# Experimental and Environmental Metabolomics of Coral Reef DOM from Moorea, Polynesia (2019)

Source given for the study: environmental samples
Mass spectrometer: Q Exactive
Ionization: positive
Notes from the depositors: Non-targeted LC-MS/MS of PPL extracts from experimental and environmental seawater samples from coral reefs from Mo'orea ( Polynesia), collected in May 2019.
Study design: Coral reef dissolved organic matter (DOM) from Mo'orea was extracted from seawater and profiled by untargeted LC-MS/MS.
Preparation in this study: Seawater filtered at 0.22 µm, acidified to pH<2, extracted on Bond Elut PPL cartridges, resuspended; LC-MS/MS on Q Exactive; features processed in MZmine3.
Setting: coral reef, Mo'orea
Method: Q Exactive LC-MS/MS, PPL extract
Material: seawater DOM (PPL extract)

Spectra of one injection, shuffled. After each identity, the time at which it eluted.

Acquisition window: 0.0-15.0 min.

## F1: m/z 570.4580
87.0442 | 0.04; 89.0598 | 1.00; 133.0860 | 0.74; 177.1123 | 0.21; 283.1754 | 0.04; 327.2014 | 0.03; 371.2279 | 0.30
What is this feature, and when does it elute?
Ion C29H64NO9+, likely [M+NH4]+ of C29H60O9; structure open. Class: Organooxygen compounds. Confidence 0.96. Retention 11.1 min.
Fragment ions: 89.0598: C4H9O2+; 133.0860: C6H13O3+; 177.1123: C8H17O4+; 371.2279: C16H35O9+
Ranked candidates for C29H60O9 [M+NH4]+: CCCCCCCCCCCC(C)OCCOCCOCCOCCOCCOCCOCCOCCO (0.26); CCCCCCCCCCCCCOCCOCCOCCOCCOCCOCCOCCOCCO (0.14); CCCCCCCCCCC(CC)OCCOCCOCCOCCOCCOCCOCCOCCO (in silico) (0.04); CCCCCCC(CCCCCC)OCCOCCOCCOCCOCCOCCOCCOCCO (in silico) (0.03); something else (0.53)

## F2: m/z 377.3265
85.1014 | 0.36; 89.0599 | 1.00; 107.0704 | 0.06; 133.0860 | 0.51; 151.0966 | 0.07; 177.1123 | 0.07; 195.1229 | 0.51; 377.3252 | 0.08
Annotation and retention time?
Ion formula C21H45O5+; adduct and structure open. Confidence 1.00. Retention 11.0 min.
Fragment ions: 85.1014: C6H13+; 107.0704: C4H11O3+; 151.0966: C6H15O4+; 195.1229: C8H19O5+; 377.3252: C21H45O5+ precursor

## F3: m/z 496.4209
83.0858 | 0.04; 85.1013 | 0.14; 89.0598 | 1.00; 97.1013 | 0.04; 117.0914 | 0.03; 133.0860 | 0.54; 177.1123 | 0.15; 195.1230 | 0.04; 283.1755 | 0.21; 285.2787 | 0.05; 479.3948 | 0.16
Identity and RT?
Ion C26H58NO7+, likely [M+NH4]+ of C26H54O7; structure open. Class: Organooxygen compounds. Confidence 1.00. Retention 11.4 min.
Fragment ions: 85.1013: C6H13+; 97.1013: C7H13+; 283.1755: C12H27O7+; 479.3948: C26H55O7+
Ranked candidates for C26H54O7 [M+NH4]+: 3,6,9,12,15,18-Hexaoxadotriacontan-1-ol, CCCCCCCCCCCCCCOCCOCCOCCOCCOCCOCCO (0.57); something else (0.43)

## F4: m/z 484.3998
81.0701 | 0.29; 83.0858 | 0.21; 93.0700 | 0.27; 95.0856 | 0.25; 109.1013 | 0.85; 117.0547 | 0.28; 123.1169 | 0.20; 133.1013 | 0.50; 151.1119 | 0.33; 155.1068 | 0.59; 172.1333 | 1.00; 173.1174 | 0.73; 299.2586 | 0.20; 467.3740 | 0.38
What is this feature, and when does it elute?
Tentative composition C28H54NO5+. Confidence 0.90. Retention 11.5 min.
Fragment ions: 81.0701: C6H9+; 83.0858: C6H11+; 93.0700: C7H9+; 95.0856: C7H11+; 109.1013: C8H13+; 117.0547: C5H9O3+; 123.1169: C9H15+; 133.1013: C10H13+; 151.1119: C10H15O+; 155.1068: C9H15O2+; 172.1333: C9H18NO2+; 173.1174: C9H17O3+; 299.2586: C18H35O3+; 467.3740: C28H51O5+

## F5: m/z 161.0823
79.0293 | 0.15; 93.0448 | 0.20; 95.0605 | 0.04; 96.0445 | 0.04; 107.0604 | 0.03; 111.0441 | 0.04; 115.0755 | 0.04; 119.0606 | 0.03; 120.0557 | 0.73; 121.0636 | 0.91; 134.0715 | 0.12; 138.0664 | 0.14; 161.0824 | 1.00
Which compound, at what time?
Ion formula C8H9N4+; adduct and structure open. Confidence 1.00. Retention 12.0 min.
Fragment ions: 79.0293: C4H3N2+; 93.0448: C5H5N2+; 95.0605: C5H7N2+; 120.0557: C6H6N3+; 121.0636: C6H7N3+•; 134.0715: C7H8N3+; 161.0824: C8H9N4+ precursor

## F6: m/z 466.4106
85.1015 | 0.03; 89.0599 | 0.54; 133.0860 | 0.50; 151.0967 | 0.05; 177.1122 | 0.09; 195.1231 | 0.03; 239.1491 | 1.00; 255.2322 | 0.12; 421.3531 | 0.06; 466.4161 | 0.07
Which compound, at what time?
Ion C25H56NO6+, likely [M+NH4]+ of C25H52O6; structure open. Class: Organooxygen compounds. Confidence 0.95. Retention 11.1 min.
Fragment ions: 151.0967: C6H15O4+; 239.1491: C10H23O6+; 255.2322: C16H31O2+; 421.3531: C23H49O6+; 466.4161: C25H56NO6+ precursor
Ranked candidates for C25H52O6 [M+NH4]+: CCCCCCCCCCCCCCCOCCOCCOCCOCCOCCO (0.44); something else (0.56)

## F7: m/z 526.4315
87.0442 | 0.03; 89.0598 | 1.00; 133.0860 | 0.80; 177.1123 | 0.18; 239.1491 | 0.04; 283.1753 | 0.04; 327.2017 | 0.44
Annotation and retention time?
Ion C27H60NO8+, likely [M+NH4]+ of C27H56O8; structure open. Confidence 0.99. Retention 11.1 min.
Fragment ions: 239.1491: C10H23O6+; 283.1753: C12H27O7+; 327.2017: C14H31O8+
Ranked candidates for C27H56O8 [M+NH4]+: CCCCCCCCCCCCCOCCOCCOCCOCCOCCOCCOCCO (0.19); CCCCCCCCCCCC(C)OCCOCCOCCOCCOCCOCCOCCO (in silico) (0.10); something else (0.71)

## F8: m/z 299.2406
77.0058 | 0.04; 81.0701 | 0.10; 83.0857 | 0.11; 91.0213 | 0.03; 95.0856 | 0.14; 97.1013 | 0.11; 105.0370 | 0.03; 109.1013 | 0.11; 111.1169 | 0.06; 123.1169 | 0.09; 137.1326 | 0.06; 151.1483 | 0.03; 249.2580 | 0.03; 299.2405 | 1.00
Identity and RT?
Ion C18H35OS+, likely [M+H]+ of C18H34OS; structure open. Confidence 0.91. Retention 11.0 min.
Fragment ions: 77.0058: C2H5OS+; 81.0701: C6H9+; 83.0857: C6H11+; 91.0213: C3H7OS+; 95.0856: C7H11+; 97.1013: C7H13+; 105.0370: C4H9OS+; 109.1013: C8H13+; 111.1169: C8H15+; 123.1169: C9H15+; 137.1326: C10H17+; 151.1483: C11H19+; 249.2580: C18H33+; 299.2405: C18H35OS+ precursor

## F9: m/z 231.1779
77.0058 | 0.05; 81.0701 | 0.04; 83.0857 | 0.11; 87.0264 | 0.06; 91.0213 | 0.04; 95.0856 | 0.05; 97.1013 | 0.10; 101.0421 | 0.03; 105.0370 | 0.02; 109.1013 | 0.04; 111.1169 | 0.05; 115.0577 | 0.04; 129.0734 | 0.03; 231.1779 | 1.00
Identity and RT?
Ion C13H27OS+, likely [M+H]+ of C13H26OS; structure open. Confidence 0.96. Retention 11.8 min.
Fragment ions: 77.0058: C2H5OS+; 81.0701: C6H9+; 83.0857: C6H11+; 87.0264: C4H7S+; 91.0213: C3H7OS+; 95.0856: C7H11+; 97.1013: C7H13+; 101.0421: C5H9S+; 105.0370: C4H9OS+; 109.1013: C8H13+; 111.1169: C8H15+; 115.0577: C6H11S+; 129.0734: C7H13S+; 231.1779: C13H27OS+ precursor

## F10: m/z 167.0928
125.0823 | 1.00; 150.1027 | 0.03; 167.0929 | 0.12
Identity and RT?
Ion C7H11N4O+, likely [M+H]+ of C7H10N4O; structure open. Confidence 0.94. Retention 11.7 min.
Fragment ions: 125.0823: C5H9N4+; 167.0929: C7H11N4O+ precursor
Ranked candidates for C7H10N4O [M+H]+: CC(=O)Nc1nc(C)nc(C)n1 (in silico) (0.06); CC(=O)Nc1nnc(C)c(C)n1 (in silico) (0.05); N-[6-(methylamino)pyrimidin-4-yl]acetamide, CNc1cc(NC(C)=O)ncn1 (0.04); something else (0.85)

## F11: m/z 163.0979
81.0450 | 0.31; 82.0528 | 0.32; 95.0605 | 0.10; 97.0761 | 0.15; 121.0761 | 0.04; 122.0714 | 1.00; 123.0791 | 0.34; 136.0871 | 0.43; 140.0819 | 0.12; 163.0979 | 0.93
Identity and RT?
Ion formula C8H11N4+; adduct and structure open. Confidence 1.00. Retention 12.0 min.
Fragment ions: 81.0450: C4H5N2+; 95.0605: C5H7N2+; 97.0761: C5H9N2+; 122.0714: C6H8N3+; 123.0791: C6H9N3+•; 136.0871: C7H10N3+; 163.0979: C8H11N4+ precursor

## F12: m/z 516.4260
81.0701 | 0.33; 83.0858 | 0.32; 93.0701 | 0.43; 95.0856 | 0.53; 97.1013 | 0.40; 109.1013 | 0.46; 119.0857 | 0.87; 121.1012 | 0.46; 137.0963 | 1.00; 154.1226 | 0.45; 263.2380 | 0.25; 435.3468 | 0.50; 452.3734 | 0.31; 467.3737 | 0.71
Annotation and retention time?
Tentative composition C29H58NO6+. Confidence 0.84. Retention 11.9 min.
Fragment ions: 81.0701: C6H9+; 83.0858: C6H11+; 93.0701: C7H9+; 95.0856: C7H11+; 97.1013: C7H13+; 109.1013: C8H13+; 119.0857: C9H11+; 121.1012: C9H13+; 137.0963: C9H13O+; 154.1226: C9H16NO+; 263.2380: C18H31O+; 435.3468: C27H47O4+; 452.3734: C27H50NO4+; 467.3737: C28H51O5+

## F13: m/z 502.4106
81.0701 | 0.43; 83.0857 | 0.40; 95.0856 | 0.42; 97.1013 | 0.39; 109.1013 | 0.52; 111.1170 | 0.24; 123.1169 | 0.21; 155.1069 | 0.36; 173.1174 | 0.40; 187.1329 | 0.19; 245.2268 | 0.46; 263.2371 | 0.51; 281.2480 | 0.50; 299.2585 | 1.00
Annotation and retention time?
Ion formula C28H56NO6+; adduct and structure open. Confidence 0.95. Retention 11.7 min.
Fragment ions: 81.0701: C6H9+; 83.0857: C6H11+; 95.0856: C7H11+; 97.1013: C7H13+; 109.1013: C8H13+; 111.1170: C8H15+; 123.1169: C9H15+; 155.1069: C9H15O2+; 173.1174: C9H17O3+; 187.1329: C10H19O3+; 245.2268: C18H29+; 263.2371: C18H31O+; 281.2480: C18H33O2+; 299.2585: C18H35O3+

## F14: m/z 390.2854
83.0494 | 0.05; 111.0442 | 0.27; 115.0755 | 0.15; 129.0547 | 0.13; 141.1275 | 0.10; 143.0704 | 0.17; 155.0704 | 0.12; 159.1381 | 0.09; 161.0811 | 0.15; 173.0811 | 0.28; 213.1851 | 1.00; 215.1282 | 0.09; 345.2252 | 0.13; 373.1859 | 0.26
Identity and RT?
Ion C20H40NO6+, likely [M+NH4]+ of C20H36O6; structure open. Confidence 0.99. Retention 11.0 min.
Fragment ions: 83.0494: C5H7O+; 111.0442: C6H7O2+; 115.0755: C6H11O2+; 141.1275: C9H17O+; 143.0704: C7H11O3+; 155.0704: C8H11O3+; 159.1381: C9H19O2+; 161.0811: C7H13O4+; 173.0811: C8H13O4+; 213.1851: C13H25O2+; 215.1282: C11H19O4+

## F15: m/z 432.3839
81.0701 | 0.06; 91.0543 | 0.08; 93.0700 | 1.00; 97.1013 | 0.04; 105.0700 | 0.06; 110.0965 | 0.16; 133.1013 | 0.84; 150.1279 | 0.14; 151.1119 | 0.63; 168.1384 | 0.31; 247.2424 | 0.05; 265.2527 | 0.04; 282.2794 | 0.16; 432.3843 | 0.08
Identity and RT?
Ion C28H50NO2+, likely [M+H]+ of C28H49NO2; structure open. Confidence 0.77. Retention 11.8 min.
Fragment ions: 81.0701: C6H9+; 91.0543: C7H7+; 93.0700: C7H9+; 105.0700: C8H9+; 110.0965: C7H12N+; 133.1013: C10H13+; 150.1279: C10H16N+; 151.1119: C10H15O+; 168.1384: C10H18NO+; 247.2424: C18H31+; 282.2794: C18H36NO+; 432.3843: C28H50NO2+ precursor

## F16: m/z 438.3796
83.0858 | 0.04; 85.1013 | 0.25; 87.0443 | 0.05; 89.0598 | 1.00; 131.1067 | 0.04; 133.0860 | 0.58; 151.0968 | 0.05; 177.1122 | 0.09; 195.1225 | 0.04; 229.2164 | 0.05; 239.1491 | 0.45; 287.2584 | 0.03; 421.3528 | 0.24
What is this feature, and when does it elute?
Ion C23H52NO6+, likely [M+NH4]+ of C23H48O6; structure open. Confidence 0.98. Retention 11.1 min.
Fragment ions: 85.1013: C6H13+; 87.0443: C4H7O2+; 151.0968: C6H15O4+; 229.2164: C14H29O2+; 239.1491: C10H23O6+; 421.3528: C23H49O6+
Ranked candidates for C23H48O6 [M+NH4]+: 2-[2-[2-[2-(2-tridecoxyethoxy)ethoxy]ethoxy]ethoxy]ethanol, CCCCCCCCCCCCCOCCOCCOCCOCCOCCO (0.30); something else (0.70)

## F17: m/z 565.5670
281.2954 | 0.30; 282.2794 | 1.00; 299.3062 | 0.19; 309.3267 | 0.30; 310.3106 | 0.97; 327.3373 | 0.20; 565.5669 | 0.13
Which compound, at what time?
Ion formula C36H73N2O2+; adduct and structure open. Confidence 1.00. Retention 11.9 min.
Fragment ions: 281.2954: C18H37N2+; 282.2794: C18H36NO+; 299.3062: C18H39N2O+; 309.3267: C20H41N2+; 310.3106: C20H40NO+; 327.3373: C20H43N2O+; 565.5669: C36H73N2O2+ precursor
